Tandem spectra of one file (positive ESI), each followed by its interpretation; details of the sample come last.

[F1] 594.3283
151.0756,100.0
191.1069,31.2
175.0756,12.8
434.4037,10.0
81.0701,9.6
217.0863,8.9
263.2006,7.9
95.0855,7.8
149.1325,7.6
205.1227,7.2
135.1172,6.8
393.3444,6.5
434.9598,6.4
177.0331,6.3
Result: Likely formula C31H44O10 ([M+NH4]+, ion C31H48NO10+). It comes off at 287 s.
Peak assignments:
  263.2006 = C17H27O2+
  217.0863 = C13H13O3+
  205.1227 = C13H17O2+
  191.1069 = C12H15O2+
  175.0756 = C11H11O2+
  151.0756 = C9H11O2+
  149.1325 = C11H17+
  135.1172 = C10H15+
  95.0855 = C7H11+
  81.0701 = C6H9+

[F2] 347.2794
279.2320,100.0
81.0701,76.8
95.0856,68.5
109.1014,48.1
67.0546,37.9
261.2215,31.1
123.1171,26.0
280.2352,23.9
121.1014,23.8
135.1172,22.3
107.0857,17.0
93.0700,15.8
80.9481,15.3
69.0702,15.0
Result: Likely formula C19H38O5 ([M+H]+, ion C19H39O5+). Likely class: Fatty Acyls. It comes off at 262 s.
Structure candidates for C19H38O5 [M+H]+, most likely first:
  methyl 9,10,18-trihydroxyoctadecanoate, COC(=O)CCCCCCCC(O)C(O)CCCCCCCCO (0.04)
  9,18-dihydroxy-10-methoxyoctadecanoic acid, COC(CCCCCCCCO)C(O)CCCCCCCC(=O)O (0.04)
  10,18-dihydroxy-9-methoxyoctadecanoic acid, COC(CCCCCCCC(=O)O)C(O)CCCCCCCCO (0.04)
  something else (0.88)
Peak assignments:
  279.2320 = C18H31O2+
  261.2215 = C18H29O+
  135.1172 = C10H15+
  123.1171 = C9H15+
  121.1014 = C9H13+
  109.1014 = C8H13+
  107.0857 = C8H11+
  95.0856 = C7H11+
  93.0700 = C7H9+
  81.0701 = C6H9+
  69.0702 = C5H9+
  67.0546 = C5H7+

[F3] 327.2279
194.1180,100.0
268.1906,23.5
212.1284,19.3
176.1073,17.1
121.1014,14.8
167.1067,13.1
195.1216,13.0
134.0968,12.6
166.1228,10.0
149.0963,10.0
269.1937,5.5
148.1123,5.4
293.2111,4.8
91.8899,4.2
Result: Likely formula C17H27NO4 ([M+NH4]+, ion C17H31N2O4+). It comes off at 315 s.
Peak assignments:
  268.1906 = C15H26NO3+
  212.1284 = C11H18NO3+
  194.1180 = C11H16NO2+
  176.1073 = C11H14NO+
  167.1067 = C10H15O2+
  166.1228 = C10H16NO+
  149.0963 = C10H13O+
  148.1123 = C10H14N+
  134.0968 = C9H12N+
  121.1014 = C9H13+

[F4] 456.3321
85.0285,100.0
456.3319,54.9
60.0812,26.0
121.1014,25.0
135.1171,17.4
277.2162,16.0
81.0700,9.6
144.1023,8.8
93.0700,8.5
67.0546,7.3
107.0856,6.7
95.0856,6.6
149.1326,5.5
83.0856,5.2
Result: [M+H]+ of CAR 18:2;O2, C25H45NO6 (rule-based lipid annotation). It comes off at 260 s.
Peak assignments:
  456.3319 = precursor
  277.2162 = C18H29O2+
  149.1326 = C11H17+
  144.1023 = C7H14NO2+
  135.1171 = C10H15+
  121.1014 = C9H13+
  107.0856 = C8H11+
  95.0856 = C7H11+
  93.0700 = C7H9+
  85.0285 = C4H5O2+
  83.0856 = C6H11+
  81.0700 = C6H9+
  67.0546 = C5H7+
  60.0812 = C3H10N+

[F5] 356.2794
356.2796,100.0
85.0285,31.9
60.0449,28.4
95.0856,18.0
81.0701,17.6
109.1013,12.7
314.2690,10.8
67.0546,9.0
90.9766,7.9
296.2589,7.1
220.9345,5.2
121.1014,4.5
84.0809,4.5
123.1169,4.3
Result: The ion is C20H38NO4+. It comes off at 275 s.
Peak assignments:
  356.2796 = precursor
  314.2690 = C18H36NO3+
  296.2589 = C18H34NO2+
  123.1169 = C9H15+
  121.1014 = C9H13+
  109.1013 = C8H13+
  95.0856 = C7H11+
  85.0285 = C4H5O2+
  84.0809 = C5H10N+
  81.0701 = C6H9+
  67.0546 = C5H7+
  60.0449 = C2H6NO+

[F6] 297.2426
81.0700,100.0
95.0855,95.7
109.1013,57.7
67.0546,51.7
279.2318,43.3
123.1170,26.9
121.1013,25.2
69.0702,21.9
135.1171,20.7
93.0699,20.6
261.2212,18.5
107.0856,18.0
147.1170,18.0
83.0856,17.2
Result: The ion is C18H33O3+. It comes off at 274 s.
Peak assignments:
  279.2318 = C18H31O2+
  261.2212 = C18H29O+
  147.1170 = C11H15+
  135.1171 = C10H15+
  123.1170 = C9H15+
  121.1013 = C9H13+
  109.1013 = C8H13+
  107.0856 = C8H11+
  95.0855 = C7H11+
  93.0699 = C7H9+
  83.0856 = C6H11+
  81.0700 = C6H9+
  69.0702 = C5H9+
  67.0546 = C5H7+

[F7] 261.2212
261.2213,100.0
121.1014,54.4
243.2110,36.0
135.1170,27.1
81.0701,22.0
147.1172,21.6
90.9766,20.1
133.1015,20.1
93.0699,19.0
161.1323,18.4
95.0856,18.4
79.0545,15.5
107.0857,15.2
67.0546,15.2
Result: The ion is C18H29O+. Possibly an in-source product of F6. It comes off at 276 s.
Peak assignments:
  261.2213 = precursor
  243.2110 = C18H27+
  161.1323 = C12H17+
  147.1172 = C11H15+
  135.1170 = C10H15+
  133.1015 = C10H13+
  121.1014 = C9H13+
  107.0857 = C8H11+
  95.0856 = C7H11+
  93.0699 = C7H9+
  81.0701 = C6H9+
  79.0545 = C6H7+
  67.0546 = C5H7+

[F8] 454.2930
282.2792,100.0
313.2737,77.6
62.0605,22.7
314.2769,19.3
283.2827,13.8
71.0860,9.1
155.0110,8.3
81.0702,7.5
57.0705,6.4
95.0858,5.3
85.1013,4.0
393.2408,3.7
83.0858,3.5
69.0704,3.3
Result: lysophosphatidylethanolamine; LPE 16:0; C21H44NO7P; [M+H]+. The spectrum gives chain length, not branching or attachment site. It comes off at 312 s.
Peak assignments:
  313.2737 = C19H37O3+
  282.2792 = C18H36NO+
  155.0110 = C3H8O5P+
  95.0858 = C7H11+
  81.0702 = C6H9+
  71.0860 = C5H11+
  62.0605 = C2H8NO+
  57.0705 = C4H9+

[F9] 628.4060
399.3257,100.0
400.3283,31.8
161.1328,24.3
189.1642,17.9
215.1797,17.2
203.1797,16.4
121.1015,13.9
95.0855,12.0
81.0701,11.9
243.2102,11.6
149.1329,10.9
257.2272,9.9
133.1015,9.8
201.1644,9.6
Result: Likely formula C33H54O10 ([M+NH4]+, ion C33H58NO10+). Likely class: Steroids and steroid derivatives. It comes off at 294 s.
Peak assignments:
  399.3257 = C27H43O2+
  257.2272 = C19H29+
  243.2102 = C18H27+
  215.1797 = C16H23+
  203.1797 = C15H23+
  201.1644 = C15H21+
  189.1642 = C14H21+
  161.1328 = C12H17+
  149.1329 = C11H17+
  133.1015 = C10H13+
  121.1015 = C9H13+
  95.0855 = C7H11+
  81.0701 = C6H9+

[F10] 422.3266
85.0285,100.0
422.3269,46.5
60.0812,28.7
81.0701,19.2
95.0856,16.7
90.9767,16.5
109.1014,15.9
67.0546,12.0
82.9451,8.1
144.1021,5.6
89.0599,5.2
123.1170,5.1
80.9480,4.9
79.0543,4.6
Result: The ion is C25H44NO4+. It comes off at 297 s.
Peak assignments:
  422.3269 = precursor
  144.1021 = C7H14NO2+
  123.1170 = C9H15+
  109.1014 = C8H13+
  95.0856 = C7H11+
  85.0285 = C4H5O2+
  81.0701 = C6H9+
  79.0543 = C6H7+
  67.0546 = C5H7+
  60.0812 = C3H10N+

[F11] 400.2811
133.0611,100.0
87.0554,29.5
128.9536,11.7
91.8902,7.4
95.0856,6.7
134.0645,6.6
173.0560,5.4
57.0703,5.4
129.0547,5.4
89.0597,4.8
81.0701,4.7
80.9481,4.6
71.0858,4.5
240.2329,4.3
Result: Likely formula C20H37N3O5 ([M+H]+, ion C20H38N3O5+). It comes off at 298 s.
Structure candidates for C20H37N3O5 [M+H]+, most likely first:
  CCCCCCCCCCCCCC(=O)NCC(=O)NC(CC(N)=O)C(=O)O (0.44)
  CCCCCCCCCCCCCC(=O)NC(CC(N)=O)C(=O)NCC(=O)O (in silico) (0.06)
  something else (0.50)
Peak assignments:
  240.2329 = C15H30NO+
  173.0560 = C6H9N2O4+
  133.0611 = C4H9N2O3+
  129.0547 = C6H9O3+
  95.0856 = C7H11+
  87.0554 = C3H7N2O+
  81.0701 = C6H9+
  71.0858 = C5H11+
  57.0703 = C4H9+

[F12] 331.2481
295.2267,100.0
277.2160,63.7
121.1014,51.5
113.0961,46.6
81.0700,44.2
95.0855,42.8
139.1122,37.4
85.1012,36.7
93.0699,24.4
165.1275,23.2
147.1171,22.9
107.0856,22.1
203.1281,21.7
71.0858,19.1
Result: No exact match. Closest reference: FA 18:1;O2 ([M+H]+ 315.2530), shifted by +15.9949 (+O). That gives C18H34O5 ([M+H]+). The link is tentative. It comes off at 265 s.
Peak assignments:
  295.2267 = C18H31O3+
  277.2160 = C18H29O2+
  203.1281 = C10H19O4+
  165.1275 = C11H17O+
  147.1171 = C11H15+
  139.1122 = C9H15O+
  121.1014 = C9H13+
  113.0961 = C7H13O+
  107.0856 = C8H11+
  95.0855 = C7H11+
  93.0699 = C7H9+
  85.1012 = C6H13+
  81.0700 = C6H9+
  71.0858 = C5H11+

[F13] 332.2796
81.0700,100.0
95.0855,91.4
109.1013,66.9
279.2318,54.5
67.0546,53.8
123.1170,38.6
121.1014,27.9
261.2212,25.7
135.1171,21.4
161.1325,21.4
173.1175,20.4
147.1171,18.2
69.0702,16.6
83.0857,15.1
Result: Likely formula C18H34O4 ([M+NH4]+, ion C18H38NO4+). It comes off at 276 s.
Peak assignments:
  279.2318 = C18H31O2+
  261.2212 = C18H29O+
  173.1175 = C9H17O3+
  161.1325 = C12H17+
  147.1171 = C11H15+
  135.1171 = C10H15+
  123.1170 = C9H15+
  121.1014 = C9H13+
  109.1013 = C8H13+
  95.0855 = C7H11+
  83.0857 = C6H11+
  81.0700 = C6H9+
  69.0702 = C5H9+
  67.0546 = C5H7+

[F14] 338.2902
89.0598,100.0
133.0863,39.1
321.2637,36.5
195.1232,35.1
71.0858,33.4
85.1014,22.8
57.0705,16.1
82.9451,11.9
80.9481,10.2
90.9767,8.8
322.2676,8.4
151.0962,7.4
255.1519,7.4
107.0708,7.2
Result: Likely formula C17H36O5 ([M+NH4]+, ion C17H40NO5+). It comes off at 303 s.
Structure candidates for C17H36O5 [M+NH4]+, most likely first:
  2-[2-[2-(2-nonoxyethoxy)ethoxy]ethoxy]ethanol, CCCCCCCCCOCCOCCOCCOCCO (0.29)
  2-[2-[2-[2-(7-methyloctoxy)ethoxy]ethoxy]ethoxy]ethanol, CC(C)CCCCCCOCCOCCOCCOCCO (0.18)
  2-[2-[2-[2-(6-methyloctoxy)ethoxy]ethoxy]ethoxy]ethanol, CCC(C)CCCCCOCCOCCOCCOCCO (0.09)
  something else (0.44)
Peak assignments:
  321.2637 = C17H37O5+
  195.1232 = C8H19O5+
  151.0962 = C6H15O4+
  107.0708 = C4H11O3+
  85.1014 = C6H13+
  71.0858 = C5H11+
  57.0705 = C4H9+

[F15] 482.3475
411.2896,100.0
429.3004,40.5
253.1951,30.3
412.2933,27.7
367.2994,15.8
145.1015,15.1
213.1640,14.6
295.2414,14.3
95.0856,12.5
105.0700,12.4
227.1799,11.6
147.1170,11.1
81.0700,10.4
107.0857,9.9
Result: Likely formula C27H44O6 ([M+NH4]+, ion C27H48NO6+). It comes off at 271 s.
Peak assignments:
  429.3004 = C27H41O4+
  411.2896 = C27H39O3+
  367.2994 = C26H39O+
  253.1951 = C19H25+
  227.1799 = C17H23+
  213.1640 = C16H21+
  147.1170 = C11H15+
  145.1015 = C11H13+
  107.0857 = C8H11+
  105.0700 = C8H9+
  95.0856 = C7H11+
  81.0700 = C6H9+

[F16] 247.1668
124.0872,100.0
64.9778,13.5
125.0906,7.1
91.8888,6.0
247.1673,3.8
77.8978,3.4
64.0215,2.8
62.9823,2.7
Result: The ion is C12H19N6+. It comes off at 296 s.
Peak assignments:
  247.1673 = precursor
  124.0872 = C6H10N3+

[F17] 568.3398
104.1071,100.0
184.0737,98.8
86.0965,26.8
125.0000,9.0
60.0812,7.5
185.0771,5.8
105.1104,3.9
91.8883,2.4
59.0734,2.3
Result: [M+H]+ of LPC 22:6, C30H50NO7P (rule-based lipid annotation). It comes off at 306 s.
Peak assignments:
  184.0737 = C5H15NO4P+
  125.0000 = C2H6O4P+
  104.1071 = C5H14NO+
  86.0965 = C5H12N+
  60.0812 = C3H10N+

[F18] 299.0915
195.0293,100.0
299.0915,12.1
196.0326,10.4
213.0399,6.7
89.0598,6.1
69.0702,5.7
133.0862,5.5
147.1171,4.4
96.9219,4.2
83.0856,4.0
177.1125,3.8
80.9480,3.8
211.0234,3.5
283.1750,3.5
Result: Likely formula C17H14O5 ([M+H]+, ion C17H15O5+). It comes off at 266 s.
Structure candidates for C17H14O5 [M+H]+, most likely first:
  Lawinal, Cc1c(O)c(C=O)c2c(c1O)C(=O)CC(c1ccccc1)O2 (0.04)
  O=Cc1c(O)c(C=O)c2c(c1O)CCC(c1ccccc1)O2 (0.04)
  8-formyl7-hydroxy-5-methoxyflavanone, COc1cc(O)c(C=O)c2c1C(=O)CC(c1ccccc1)O2 (0.03)
  something else (0.89)
Peak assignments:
  299.0915 = precursor
  195.0293 = C9H7O5+
  69.0702 = C5H9+

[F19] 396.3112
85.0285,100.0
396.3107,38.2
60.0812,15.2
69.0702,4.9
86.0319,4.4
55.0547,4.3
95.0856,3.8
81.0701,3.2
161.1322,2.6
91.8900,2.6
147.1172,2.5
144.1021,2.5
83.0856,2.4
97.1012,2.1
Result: The ion is C23H42NO4+. Likely class: Fatty Acyls. It comes off at 288 s.
Peak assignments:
  396.3107 = precursor
  85.0285 = C4H5O2+
  69.0702 = C5H9+
  60.0812 = C3H10N+
  55.0547 = C4H7+

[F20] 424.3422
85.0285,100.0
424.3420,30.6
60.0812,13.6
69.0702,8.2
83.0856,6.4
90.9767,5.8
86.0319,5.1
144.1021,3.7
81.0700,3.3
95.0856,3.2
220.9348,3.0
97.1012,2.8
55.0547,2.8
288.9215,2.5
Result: The ion is C25H46NO4+. It comes off at 310 s.
Peak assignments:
  424.3420 = precursor
  85.0285 = C4H5O2+
  83.0856 = C6H11+
  69.0702 = C5H9+
  60.0812 = C3H10N+

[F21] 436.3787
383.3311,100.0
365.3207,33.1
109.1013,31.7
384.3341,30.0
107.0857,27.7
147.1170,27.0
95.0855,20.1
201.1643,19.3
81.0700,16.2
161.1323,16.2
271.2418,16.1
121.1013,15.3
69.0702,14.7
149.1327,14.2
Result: The ion is C27H50NO3+. It comes off at 271 s.
Structure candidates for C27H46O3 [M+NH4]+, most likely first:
  CC(C)=CCCC(C)C1CCC2C3C(O)CC4CC(O)CCC4(C)C3CC(O)C12C (0.16)
  something else (0.84)
Peak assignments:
  383.3311 = C27H43O+
  365.3207 = C27H41+
  201.1643 = C15H21+
  161.1323 = C12H17+
  149.1327 = C11H17+
  147.1170 = C11H15+
  121.1013 = C9H13+
  109.1013 = C8H13+
  107.0857 = C8H11+
  95.0855 = C7H11+
  81.0700 = C6H9+
  69.0702 = C5H9+

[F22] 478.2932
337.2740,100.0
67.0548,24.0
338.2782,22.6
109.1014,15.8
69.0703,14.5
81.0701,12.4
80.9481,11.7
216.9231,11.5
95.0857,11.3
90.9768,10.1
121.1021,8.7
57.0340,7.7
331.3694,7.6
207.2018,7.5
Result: Level 3: LPE 18:2 | C23H44NO7P | [M+H]+. It comes off at 299 s.
Peak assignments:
  337.2740 = C21H37O3+
  121.1021 = C9H13+
  109.1014 = C8H13+
  95.0857 = C7H11+
  81.0701 = C6H9+
  69.0703 = C5H9+
  67.0548 = C5H7+
  57.0340 = C3H5O+

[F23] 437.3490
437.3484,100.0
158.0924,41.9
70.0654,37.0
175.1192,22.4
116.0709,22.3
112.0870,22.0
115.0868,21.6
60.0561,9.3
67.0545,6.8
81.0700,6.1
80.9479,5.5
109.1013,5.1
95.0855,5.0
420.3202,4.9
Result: Likely formula C24H44N4O3 ([M+H]+, ion C24H45N4O3+). It comes off at 289 s.
Peak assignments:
  437.3484 = precursor
  175.1192 = C6H15N4O2+
  158.0924 = C6H12N3O2+
  116.0709 = C5H10NO2+
  115.0868 = C5H11N2O+
  112.0870 = C5H10N3+
  109.1013 = C8H13+
  95.0855 = C7H11+
  81.0700 = C6H9+
  70.0654 = C4H8N+
  67.0545 = C5H7+

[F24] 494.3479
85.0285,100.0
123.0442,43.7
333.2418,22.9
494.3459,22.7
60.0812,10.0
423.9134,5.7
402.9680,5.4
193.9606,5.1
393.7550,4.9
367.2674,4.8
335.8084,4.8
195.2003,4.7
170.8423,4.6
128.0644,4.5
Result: Fragments are those of a acylcarnitine. Mass fits CAR 21:4;O2, C28H47NO6, as [M+H]+. It comes off at 265 s.
Peak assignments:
  494.3459 = precursor
  333.2418 = C21H33O3+
  123.0442 = C7H7O2+
  85.0285 = C4H5O2+
  60.0812 = C3H10N+

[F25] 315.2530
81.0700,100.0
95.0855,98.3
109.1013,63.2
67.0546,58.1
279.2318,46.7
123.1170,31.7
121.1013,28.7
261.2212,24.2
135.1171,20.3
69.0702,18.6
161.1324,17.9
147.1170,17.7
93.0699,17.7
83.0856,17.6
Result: Likely formula C18H34O4 ([M+H]+, ion C18H35O4+). It comes off at 275 s.
Structure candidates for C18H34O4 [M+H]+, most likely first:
  18-hydroxy-(9,10)-epoxy-octadecanoate, O=C(O)CCCCCCCC1OC1CCCCCCCCO (0.10)
  something else (0.90)
Peak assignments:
  279.2318 = C18H31O2+
  261.2212 = C18H29O+
  161.1324 = C12H17+
  147.1170 = C11H15+
  135.1171 = C10H15+
  123.1170 = C9H15+
  121.1013 = C9H13+
  109.1013 = C8H13+
  95.0855 = C7H11+
  93.0699 = C7H9+
  83.0856 = C6H11+
  81.0700 = C6H9+
  69.0702 = C5H9+
  67.0546 = C5H7+

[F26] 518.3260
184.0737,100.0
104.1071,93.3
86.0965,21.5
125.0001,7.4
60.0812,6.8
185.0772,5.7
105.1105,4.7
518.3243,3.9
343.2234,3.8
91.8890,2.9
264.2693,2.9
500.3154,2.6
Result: lysophosphatidylcholine; LPC 18:3; C26H48NO7P; [M+H]+. It comes off at 289 s.
Peak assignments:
  518.3243 = precursor
  184.0737 = C5H15NO4P+
  125.0001 = C2H6O4P+
  104.1071 = C5H14NO+
  86.0965 = C5H12N+
  60.0812 = C3H10N+

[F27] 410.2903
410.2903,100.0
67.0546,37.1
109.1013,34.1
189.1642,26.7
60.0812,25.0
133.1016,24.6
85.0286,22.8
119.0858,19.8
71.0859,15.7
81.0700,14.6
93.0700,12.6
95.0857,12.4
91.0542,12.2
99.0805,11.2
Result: CAR 16:3;O, C23H39NO5, [M+H]+; acylcarnitine by its class-specific fragments. It comes off at 262 s.
Peak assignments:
  410.2903 = precursor
  189.1642 = C14H21+
  133.1016 = C10H13+
  119.0858 = C9H11+
  109.1013 = C8H13+
  99.0805 = C6H11O+
  95.0857 = C7H11+
  93.0700 = C7H9+
  91.0542 = C7H7+
  85.0286 = C4H5O2+
  81.0700 = C6H9+
  71.0859 = C5H11+
  67.0546 = C5H7+
  60.0812 = C3H10N+

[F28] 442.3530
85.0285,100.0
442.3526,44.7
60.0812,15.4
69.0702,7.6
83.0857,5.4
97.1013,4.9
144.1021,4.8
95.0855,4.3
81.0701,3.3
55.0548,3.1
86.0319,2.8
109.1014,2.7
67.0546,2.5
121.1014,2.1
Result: Lipid: CAR 18:1;O (C25H47NO5, [M+H]+). It comes off at 264 s.
Peak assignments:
  442.3526 = precursor
  144.1021 = C7H14NO2+
  97.1013 = C7H13+
  95.0855 = C7H11+
  85.0285 = C4H5O2+
  83.0857 = C6H11+
  69.0702 = C5H9+
  60.0812 = C3H10N+

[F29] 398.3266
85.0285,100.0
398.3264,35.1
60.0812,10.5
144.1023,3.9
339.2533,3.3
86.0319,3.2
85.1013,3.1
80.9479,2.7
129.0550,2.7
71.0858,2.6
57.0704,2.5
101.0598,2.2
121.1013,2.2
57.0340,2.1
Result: Fragments are those of a acylcarnitine. Mass fits CAR 16:1, C23H43NO4, as [M+H]+. It comes off at 301 s.
Peak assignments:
  398.3264 = precursor
  85.0285 = C4H5O2+
  60.0812 = C3H10N+

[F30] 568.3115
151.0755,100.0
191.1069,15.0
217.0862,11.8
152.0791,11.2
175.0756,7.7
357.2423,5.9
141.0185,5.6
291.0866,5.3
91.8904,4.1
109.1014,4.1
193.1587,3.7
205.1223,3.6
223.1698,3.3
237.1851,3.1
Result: Likely formula C29H42O10 ([M+NH4]+, ion C29H46NO10+). It comes off at 273 s.
Peak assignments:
  357.2423 = C23H33O3+
  291.0866 = C15H15O6+
  217.0862 = C13H13O3+
  191.1069 = C12H15O2+
  175.0756 = C11H11O2+
  151.0755 = C9H11O2+
  141.0185 = C6H5O4+
  109.1014 = C8H13+

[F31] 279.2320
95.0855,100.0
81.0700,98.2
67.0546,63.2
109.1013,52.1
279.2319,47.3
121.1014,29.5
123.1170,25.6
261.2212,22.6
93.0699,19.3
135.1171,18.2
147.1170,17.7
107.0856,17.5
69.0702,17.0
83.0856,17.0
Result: The ion is C18H31O2+. Likely class: Fatty Acyls. Possibly formed in the source. It comes off at 274 s.
Peak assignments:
  279.2319 = precursor
  261.2212 = C18H29O+
  147.1170 = C11H15+
  135.1171 = C10H15+
  123.1170 = C9H15+
  121.1014 = C9H13+
  109.1013 = C8H13+
  107.0856 = C8H11+
  95.0855 = C7H11+
  93.0699 = C7H9+
  83.0856 = C6H11+
  81.0700 = C6H9+
  69.0702 = C5H9+
  67.0546 = C5H7+

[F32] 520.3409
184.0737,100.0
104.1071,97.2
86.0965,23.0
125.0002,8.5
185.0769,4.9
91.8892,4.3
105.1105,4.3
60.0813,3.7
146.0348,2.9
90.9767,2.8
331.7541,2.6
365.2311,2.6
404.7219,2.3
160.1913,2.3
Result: [M+H]+ of LPC 18:2, C26H50NO7P (rule-based lipid annotation). The chain is known only by its carbons and double bonds. It comes off at 311 s.
Peak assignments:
  184.0737 = C5H15NO4P+
  125.0002 = C2H6O4P+
  104.1071 = C5H14NO+
  86.0965 = C5H12N+

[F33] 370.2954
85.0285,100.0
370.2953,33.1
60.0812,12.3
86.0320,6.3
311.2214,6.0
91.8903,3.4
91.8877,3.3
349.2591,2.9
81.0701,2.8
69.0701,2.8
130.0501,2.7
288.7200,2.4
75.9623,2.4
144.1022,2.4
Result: Fragments are those of a acylcarnitine. Mass fits CAR 14:1, C21H39NO4, as [M+H]+. It comes off at 278 s.
Peak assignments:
  370.2953 = precursor
  311.2214 = C18H31O4+
  85.0285 = C4H5O2+
  60.0812 = C3H10N+

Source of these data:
Source: Mus musculus
Mass spectrometer: Q Exactive
Material: feces
Treatment: mono-colonized with Streptococcus mitis
Project: Mono-Colonized GF Reporter Mice
Repository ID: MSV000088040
